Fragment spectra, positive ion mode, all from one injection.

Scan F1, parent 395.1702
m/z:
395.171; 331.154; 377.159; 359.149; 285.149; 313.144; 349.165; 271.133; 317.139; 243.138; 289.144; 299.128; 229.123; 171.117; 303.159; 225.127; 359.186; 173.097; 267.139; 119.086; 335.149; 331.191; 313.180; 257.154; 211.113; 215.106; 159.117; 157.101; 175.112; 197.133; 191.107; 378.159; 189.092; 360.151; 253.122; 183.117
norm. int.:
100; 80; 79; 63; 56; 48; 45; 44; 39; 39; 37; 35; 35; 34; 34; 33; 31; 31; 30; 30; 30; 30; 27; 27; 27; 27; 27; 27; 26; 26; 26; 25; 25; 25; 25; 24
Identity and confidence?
Ion formula C20H27O8+; adduct and structure open. RT = 6.4 min.
Fragment ions: 119.086: C9H11+; 157.101: C12H13+; 159.117: C12H15+; 171.117: C13H15+; 173.097: C12H13O+; 175.112: C12H15O+; 183.117: C14H15+; 189.092: C12H13O2+; 191.107: C12H15O2+; 197.133: C15H17+; 211.113: C15H15O+; 215.106: C14H15O2+; 225.127: C16H17O+; 229.123: C15H17O2+; 243.138: C16H19O2+; 253.122: C17H17O2+; 257.154: C17H21O2+; 267.139: C18H19O2+; 271.133: C17H19O3+; 285.149: C18H21O3+; 289.144: C17H21O4+; 299.128: C18H19O4+ (loss of C2H8O4); 303.159: C18H23O4+ (loss of C2H4O4); 313.144: C19H21O4+ (loss of CH6O4); 317.139: C18H21O5+ (loss of C2H6O3); 331.154: C19H23O5+ (loss of CH2O2 + H2O); 335.149: C18H23O6+ (loss of C2H4O2); 349.165: C19H25O6+ (loss of CH2O2); 359.149: C20H23O6+ (loss of 2 H2O); 377.159: C20H25O7+ (loss of H2O); 395.171: C20H27O8+ (precursor)

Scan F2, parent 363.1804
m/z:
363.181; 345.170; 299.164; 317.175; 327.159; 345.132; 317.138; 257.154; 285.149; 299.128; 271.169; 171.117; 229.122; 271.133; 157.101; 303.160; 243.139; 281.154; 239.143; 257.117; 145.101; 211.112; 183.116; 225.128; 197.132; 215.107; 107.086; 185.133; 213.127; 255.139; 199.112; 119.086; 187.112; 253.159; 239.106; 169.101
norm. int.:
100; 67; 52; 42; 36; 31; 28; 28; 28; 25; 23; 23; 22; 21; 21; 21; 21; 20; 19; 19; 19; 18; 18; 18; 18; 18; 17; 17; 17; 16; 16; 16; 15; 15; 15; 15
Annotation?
C20H27O6+; most likely C20H26O6 as [M+H]+. No structure assigned. RT = 6.4 min.
Fragment ions: 107.086: C8H11+; 119.086: C9H11+; 145.101: C11H13+; 157.101: C12H13+; 169.101: C13H13+; 171.117: C13H15+; 183.116: C14H15+; 185.133: C14H17+; 187.112: C13H15O+; 197.132: C15H17+; 199.112: C14H15O+; 211.112: C15H15O+; 213.127: C15H17O+; 215.107: C14H15O2+; 225.128: C16H17O+; 229.122: C15H17O2+; 239.143: C17H19O+; 243.139: C16H19O2+; 253.159: C18H21O+; 257.117: C16H17O3+; 257.154: C17H21O2+; 271.133: C17H19O3+ (loss of C3H8O3); 271.169: C18H23O2+ (loss of C2H4O4); 281.154: C19H21O2+ (loss of CH6O4); 285.149: C18H21O3+ (loss of C2H6O3); 299.128: C18H19O4+ (loss of C2H8O2); 299.164: C19H23O3+ (loss of CH2O2 + H2O); 303.160: C18H23O4+ (loss of C2H4O2); 317.138: C18H21O5+ (loss of C2H6O); 317.175: C19H25O4+ (loss of CH2O2); 327.159: C20H23O4+ (loss of 2 H2O); 345.170: C20H25O5+ (loss of H2O); 363.181: C20H27O6+ (precursor)

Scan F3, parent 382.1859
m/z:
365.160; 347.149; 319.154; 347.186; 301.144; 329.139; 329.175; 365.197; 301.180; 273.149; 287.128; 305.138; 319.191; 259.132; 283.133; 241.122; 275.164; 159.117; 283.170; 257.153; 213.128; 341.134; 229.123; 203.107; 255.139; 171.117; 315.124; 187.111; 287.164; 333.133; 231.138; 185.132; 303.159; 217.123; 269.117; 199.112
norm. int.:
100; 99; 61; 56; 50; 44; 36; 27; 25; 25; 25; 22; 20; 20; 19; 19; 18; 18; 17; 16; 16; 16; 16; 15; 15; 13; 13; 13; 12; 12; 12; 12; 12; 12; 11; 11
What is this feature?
C19H28NO7+; most likely C19H24O7 as [M+NH4]+. No structure assigned. RT = 6.4 min.
Fragment ions: 159.117: C12H15+; 171.117: C13H15+; 185.132: C14H17+; 187.111: C13H15O+; 199.112: C14H15O+; 203.107: C13H15O2+; 213.128: C15H17O+; 217.123: C14H17O2+; 229.123: C15H17O2+; 231.138: C15H19O2+; 241.122: C16H17O2+; 255.139: C17H19O2+; 257.153: C17H21O2+; 259.132: C16H19O3+; 269.117: C17H17O3+; 273.149: C17H21O3+; 275.164: C17H23O3+; 283.133: C18H19O3+ (loss of CH9NO4); 287.128: C17H19O4+ (loss of C2H9NO3); 287.164: C18H23O3+ (loss of CH5NO4); 301.144: C18H21O4+ (loss of CH7NO3); 303.159: C18H23O4+ (loss of CH5NO3); 305.138: C17H21O5+ (loss of C2H7NO2); 319.154: C18H23O5+ (loss of CH5NO2); 329.139: C19H21O5+ (loss of 2 H2O + NH3); 347.149: C19H23O6+ (loss of H2O + NH3); 365.160: C19H25O7+ (loss of NH3)

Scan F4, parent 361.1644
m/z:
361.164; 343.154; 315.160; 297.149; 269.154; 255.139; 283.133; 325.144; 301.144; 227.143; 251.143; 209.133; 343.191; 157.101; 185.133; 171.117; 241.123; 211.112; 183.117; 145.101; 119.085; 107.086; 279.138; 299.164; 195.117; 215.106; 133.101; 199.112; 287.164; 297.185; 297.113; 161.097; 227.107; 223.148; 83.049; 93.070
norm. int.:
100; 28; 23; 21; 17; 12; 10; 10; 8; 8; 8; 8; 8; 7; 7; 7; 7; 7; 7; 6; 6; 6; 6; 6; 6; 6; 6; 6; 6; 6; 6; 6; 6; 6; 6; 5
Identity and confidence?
Ion formula C20H25O6+; adduct and structure open. RT = 6.4 min.
Fragment ions: 83.049: C5H7O+; 93.070: C7H9+; 107.086: C8H11+; 119.085: C9H11+; 133.101: C10H13+; 145.101: C11H13+; 157.101: C12H13+; 161.097: C11H13O+; 171.117: C13H15+; 183.117: C14H15+; 185.133: C14H17+; 195.117: C15H15+; 199.112: C14H15O+; 209.133: C16H17+; 211.112: C15H15O+; 215.106: C14H15O2+; 223.148: C17H19+; 227.107: C15H15O2+; 227.143: C16H19O+; 241.123: C16H17O2+; 251.143: C18H19O+; 255.139: C17H19O2+; 269.154: C18H21O2+ (loss of C2H4O4); 279.138: C19H19O2+ (loss of CH6O4); 283.133: C18H19O3+ (loss of C2H6O3); 287.164: C18H23O3+ (loss of C2H2O3); 297.113: C18H17O4+ (loss of C2H8O2); 297.149: C19H21O3+ (loss of CH2O2 + H2O); 299.164: C19H23O3+ (loss of CH2O3); 301.144: C18H21O4+ (loss of C2H4O2); 315.160: C19H23O4+ (loss of CH2O2); 325.144: C20H21O4+ (loss of 2 H2O); 343.154: C20H23O5+ (loss of H2O); 361.164: C20H25O6+ (precursor)

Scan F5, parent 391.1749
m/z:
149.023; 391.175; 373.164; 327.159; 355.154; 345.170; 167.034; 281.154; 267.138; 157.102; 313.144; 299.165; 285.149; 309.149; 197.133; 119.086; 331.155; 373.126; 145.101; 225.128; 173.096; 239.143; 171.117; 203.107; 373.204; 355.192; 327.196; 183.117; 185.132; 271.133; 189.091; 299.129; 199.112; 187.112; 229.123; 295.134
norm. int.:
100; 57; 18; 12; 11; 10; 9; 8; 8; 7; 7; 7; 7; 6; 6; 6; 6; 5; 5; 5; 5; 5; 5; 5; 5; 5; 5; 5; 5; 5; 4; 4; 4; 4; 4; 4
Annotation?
Ion formula C21H27O7+; adduct and structure open. RT = 6.4 min.
Fragment ions: 119.086: C9H11+; 145.101: C11H13+; 149.023: C8H5O3+; 157.102: C12H13+; 167.034: C8H7O4+; 171.117: C13H15+; 173.096: C12H13O+; 183.117: C14H15+; 185.132: C14H17+; 187.112: C13H15O+; 189.091: C12H13O2+; 197.133: C15H17+; 199.112: C14H15O+; 203.107: C13H15O2+; 225.128: C16H17O+; 229.123: C15H17O2+; 239.143: C17H19O+; 267.138: C18H19O2+; 271.133: C17H19O3+; 281.154: C19H21O2+; 285.149: C18H21O3+; 295.134: C19H19O3+ (loss of C2H8O4); 299.129: C18H19O4+ (loss of C3H8O3); 299.165: C19H23O3+ (loss of C2H4O4); 309.149: C20H21O3+ (loss of CH6O4); 313.144: C19H21O4+ (loss of C2H6O3); 327.159: C20H23O4+ (loss of CH2O2 + H2O); 331.155: C19H23O5+ (loss of C2H4O2); 345.170: C20H25O5+ (loss of CH2O2); 355.154: C21H23O5+ (loss of 2 H2O); 373.164: C21H25O6+ (loss of H2O); 391.175: C21H27O7+ (precursor)

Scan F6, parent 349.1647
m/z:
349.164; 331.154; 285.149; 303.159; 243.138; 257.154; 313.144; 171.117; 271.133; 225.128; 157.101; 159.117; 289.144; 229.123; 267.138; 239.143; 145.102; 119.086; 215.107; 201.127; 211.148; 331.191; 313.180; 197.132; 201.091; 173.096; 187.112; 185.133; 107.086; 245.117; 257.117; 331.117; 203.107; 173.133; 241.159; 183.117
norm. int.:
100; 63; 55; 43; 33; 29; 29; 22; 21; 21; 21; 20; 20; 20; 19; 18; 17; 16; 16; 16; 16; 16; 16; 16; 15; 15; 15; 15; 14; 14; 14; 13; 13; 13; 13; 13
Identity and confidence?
Ion formula C19H25O6+; adduct and structure open. RT = 6.4 min.
Fragment ions: 107.086: C8H11+; 119.086: C9H11+; 145.102: C11H13+; 157.101: C12H13+; 159.117: C12H15+; 171.117: C13H15+; 173.096: C12H13O+; 173.133: C13H17+; 183.117: C14H15+; 185.133: C14H17+; 187.112: C13H15O+; 197.132: C15H17+; 201.091: C13H13O2+; 201.127: C14H17O+; 203.107: C13H15O2+; 211.148: C16H19+; 215.107: C14H15O2+; 225.128: C16H17O+; 229.123: C15H17O2+; 239.143: C17H19O+; 241.159: C17H21O+; 243.138: C16H19O2+; 245.117: C15H17O3+; 257.117: C16H17O3+ (loss of C3H8O3); 257.154: C17H21O2+ (loss of C2H4O4); 267.138: C18H19O2+ (loss of CH6O4); 271.133: C17H19O3+ (loss of C2H6O3); 285.149: C18H21O3+ (loss of CH2O2 + H2O); 289.144: C17H21O4+ (loss of C2H4O2); 303.159: C18H23O4+ (loss of CH2O2); 313.144: C19H21O4+ (loss of 2 H2O); 331.154: C19H23O5+ (loss of H2O); 349.164: C19H25O6+ (precursor)

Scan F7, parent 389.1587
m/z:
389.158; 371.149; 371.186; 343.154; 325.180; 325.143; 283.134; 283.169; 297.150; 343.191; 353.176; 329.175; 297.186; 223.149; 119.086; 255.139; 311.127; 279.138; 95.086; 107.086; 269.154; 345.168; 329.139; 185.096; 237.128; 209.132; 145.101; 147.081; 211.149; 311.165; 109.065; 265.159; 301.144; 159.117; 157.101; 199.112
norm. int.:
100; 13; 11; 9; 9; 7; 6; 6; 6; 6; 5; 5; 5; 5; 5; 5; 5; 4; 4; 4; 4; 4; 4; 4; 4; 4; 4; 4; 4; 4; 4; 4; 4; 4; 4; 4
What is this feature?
Ion formula C21H25O7+; adduct and structure open. May be an in-source fragment. RT = 6.4 min.
Fragment ions: 95.086: C7H11+; 107.086: C8H11+; 109.065: C7H9O+; 119.086: C9H11+; 145.101: C11H13+; 147.081: C10H11O+; 157.101: C12H13+; 159.117: C12H15+; 185.096: C13H13O+; 199.112: C14H15O+; 209.132: C16H17+; 211.149: C16H19+; 223.149: C17H19+; 237.128: C17H17O+; 255.139: C17H19O2+; 265.159: C19H21O+; 269.154: C18H21O2+; 279.138: C19H19O2+; 283.134: C18H19O3+; 283.169: C19H23O2+; 297.150: C19H21O3+ (loss of C2H4O4); 301.144: C18H21O4+ (loss of C3H4O3); 311.127: C19H19O4+ (loss of C2H6O3); 311.165: C20H23O3+ (loss of CH2O4); 325.143: C20H21O4+ (loss of CH2O2 + H2O); 329.139: C19H21O5+ (loss of C2H4O2); 343.154: C20H23O5+ (loss of CH2O2); 371.149: C21H23O6+ (loss of H2O); 389.158: C21H25O7+ (precursor)

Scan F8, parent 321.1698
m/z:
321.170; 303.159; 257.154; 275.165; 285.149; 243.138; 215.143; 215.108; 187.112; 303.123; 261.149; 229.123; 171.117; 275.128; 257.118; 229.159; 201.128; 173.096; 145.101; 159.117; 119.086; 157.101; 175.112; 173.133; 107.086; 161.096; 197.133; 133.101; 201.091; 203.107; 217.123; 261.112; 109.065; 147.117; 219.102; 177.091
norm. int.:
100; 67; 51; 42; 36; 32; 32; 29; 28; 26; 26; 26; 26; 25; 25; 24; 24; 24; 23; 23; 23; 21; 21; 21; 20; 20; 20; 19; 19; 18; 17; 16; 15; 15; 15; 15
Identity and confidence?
Ion formula C18H25O5+; adduct and structure open. RT = 6.4 min.
Fragment ions: 107.086: C8H11+; 109.065: C7H9O+; 119.086: C9H11+; 133.101: C10H13+; 145.101: C11H13+; 147.117: C11H15+; 157.101: C12H13+; 159.117: C12H15+; 161.096: C11H13O+; 171.117: C13H15+; 173.096: C12H13O+; 173.133: C13H17+; 175.112: C12H15O+; 177.091: C11H13O2+; 187.112: C13H15O+; 197.133: C15H17+; 201.091: C13H13O2+; 201.128: C14H17O+; 203.107: C13H15O2+; 215.108: C14H15O2+; 215.143: C15H19O+; 217.123: C14H17O2+; 219.102: C13H15O3+; 229.123: C15H17O2+ (loss of C3H8O3); 229.159: C16H21O+ (loss of C2H4O4); 243.138: C16H19O2+ (loss of C2H6O3); 257.118: C16H17O3+ (loss of C2H8O2); 257.154: C17H21O2+ (loss of CH2O2 + H2O); 261.112: C15H17O4+ (loss of C3H8O); 261.149: C16H21O3+ (loss of C2H4O2); 275.128: C16H19O4+ (loss of C2H6O); 275.165: C17H23O3+ (loss of CH2O2); 285.149: C18H21O3+ (loss of 2 H2O); 303.159: C18H23O4+ (loss of H2O); 321.170: C18H25O5+ (precursor)

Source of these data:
Source given for the study: environmental samples
Mass spectrometer: Q Exactive
This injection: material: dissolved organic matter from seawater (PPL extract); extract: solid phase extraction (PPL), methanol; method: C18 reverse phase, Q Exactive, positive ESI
Title: Lab ETNP 2017 and 2018
Accession: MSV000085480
